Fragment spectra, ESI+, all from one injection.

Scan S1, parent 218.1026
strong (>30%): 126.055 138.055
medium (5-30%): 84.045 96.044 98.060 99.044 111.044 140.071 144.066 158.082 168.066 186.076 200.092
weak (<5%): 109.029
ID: The ion is C9H16NO5+. tR 46 s.

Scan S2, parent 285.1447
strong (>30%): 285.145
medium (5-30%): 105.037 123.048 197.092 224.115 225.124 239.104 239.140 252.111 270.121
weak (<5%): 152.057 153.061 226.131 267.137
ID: Likely formula C13H20N2O5 ([M+H]+, ion C13H21N2O5+). tR 58 s.
Possible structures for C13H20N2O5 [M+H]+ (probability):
Palythene, CC=CNC1=C(OC)C(=NCC(=O)O)CC(O)(CO)C1 (0.17)
something else (0.83)

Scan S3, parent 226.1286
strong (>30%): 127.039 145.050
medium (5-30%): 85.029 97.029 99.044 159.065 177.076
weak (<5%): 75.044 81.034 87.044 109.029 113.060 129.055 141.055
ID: Likely formula C8H16O6 ([M+NH4]+, ion C8H20NO6+). Likely class: Organooxygen compounds. tR 63 s.

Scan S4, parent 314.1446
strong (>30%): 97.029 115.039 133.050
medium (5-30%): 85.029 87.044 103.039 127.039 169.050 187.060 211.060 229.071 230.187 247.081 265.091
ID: Likely formula C11H20O9 ([M+NH4]+, ion C11H24NO9+). tR 60 s.

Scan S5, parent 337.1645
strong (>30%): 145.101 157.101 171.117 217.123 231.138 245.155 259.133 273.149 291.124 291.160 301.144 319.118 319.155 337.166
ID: Likely formula C18H24O6 ([M+H]+, ion C18H25O6+). tR 27 s.

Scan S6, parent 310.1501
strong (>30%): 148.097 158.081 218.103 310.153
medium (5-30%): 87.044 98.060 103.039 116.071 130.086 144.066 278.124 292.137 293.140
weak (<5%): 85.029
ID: Not annotated. tR 48 s.

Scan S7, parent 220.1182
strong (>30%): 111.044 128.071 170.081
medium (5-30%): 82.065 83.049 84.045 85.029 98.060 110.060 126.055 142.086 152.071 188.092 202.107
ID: The ion is C9H18NO5+. tR 60 s.

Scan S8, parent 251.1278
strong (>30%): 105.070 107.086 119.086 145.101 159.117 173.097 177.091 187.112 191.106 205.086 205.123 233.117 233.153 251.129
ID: Likely formula C14H18O4 ([M+H]+, ion C14H19O4+). tR 28 s.

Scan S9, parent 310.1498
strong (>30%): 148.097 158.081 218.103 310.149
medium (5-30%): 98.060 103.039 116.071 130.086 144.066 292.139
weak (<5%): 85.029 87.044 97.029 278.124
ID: The ion is C12H24NO8+. tR 54 s.

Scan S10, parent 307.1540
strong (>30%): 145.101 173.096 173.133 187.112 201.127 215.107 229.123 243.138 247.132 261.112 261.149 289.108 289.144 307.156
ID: No confident match or formula. tR 25 s.

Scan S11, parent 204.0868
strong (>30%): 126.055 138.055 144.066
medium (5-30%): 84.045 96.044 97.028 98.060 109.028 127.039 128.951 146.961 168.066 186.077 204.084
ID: The ion is C8H14NO5+. May be an in-source fragment. tR 51 s.

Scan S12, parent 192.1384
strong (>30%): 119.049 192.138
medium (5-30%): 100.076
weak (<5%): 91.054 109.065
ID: The ion is C12H18NO+. tR 62 s.

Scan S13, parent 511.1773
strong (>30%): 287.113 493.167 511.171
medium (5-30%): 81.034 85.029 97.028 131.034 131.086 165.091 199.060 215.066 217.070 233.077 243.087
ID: Unassigned. tR 44 s.

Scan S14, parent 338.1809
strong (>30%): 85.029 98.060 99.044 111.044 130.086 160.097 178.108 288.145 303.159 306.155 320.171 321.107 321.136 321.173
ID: Ion formula probably C14H28NO8+. tR 67 s.

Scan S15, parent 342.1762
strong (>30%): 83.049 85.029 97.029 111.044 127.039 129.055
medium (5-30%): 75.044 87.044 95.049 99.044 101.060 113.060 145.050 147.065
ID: Likely formula C13H24O9 ([M+NH4]+, ion C13H28NO9+). tR 55 s.

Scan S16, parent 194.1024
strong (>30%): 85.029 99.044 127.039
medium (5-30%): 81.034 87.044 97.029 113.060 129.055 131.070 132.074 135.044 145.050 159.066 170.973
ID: Likely formula C7H12O5 ([M+NH4]+, ion C7H16NO5+). tR 50 s.

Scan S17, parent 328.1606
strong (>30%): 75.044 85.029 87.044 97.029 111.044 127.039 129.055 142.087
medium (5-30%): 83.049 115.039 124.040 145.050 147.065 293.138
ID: The ion is C12H26NO9+. tR 48 s.

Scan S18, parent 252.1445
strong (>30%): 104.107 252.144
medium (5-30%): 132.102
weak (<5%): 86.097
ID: Ion formula probably C10H22NO6+. tR 39 s.

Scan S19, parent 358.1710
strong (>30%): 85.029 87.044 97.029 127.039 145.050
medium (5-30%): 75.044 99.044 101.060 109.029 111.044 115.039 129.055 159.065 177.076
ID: Likely formula C13H24O10 ([M+NH4]+, ion C13H28NO10+). tR 59 s.

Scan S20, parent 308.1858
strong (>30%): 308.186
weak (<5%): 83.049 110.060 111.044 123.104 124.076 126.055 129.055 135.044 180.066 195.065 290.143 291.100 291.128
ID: The ion is C17H26NO4+. tR 66 s.

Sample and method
MS platform: Q Exactive
Study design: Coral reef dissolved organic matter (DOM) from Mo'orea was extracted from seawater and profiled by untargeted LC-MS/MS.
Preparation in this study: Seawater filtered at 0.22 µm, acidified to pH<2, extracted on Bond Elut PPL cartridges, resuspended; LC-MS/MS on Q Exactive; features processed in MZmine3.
Method: Q Exactive LC-MS/MS, PPL extract
Run type: standard
Project: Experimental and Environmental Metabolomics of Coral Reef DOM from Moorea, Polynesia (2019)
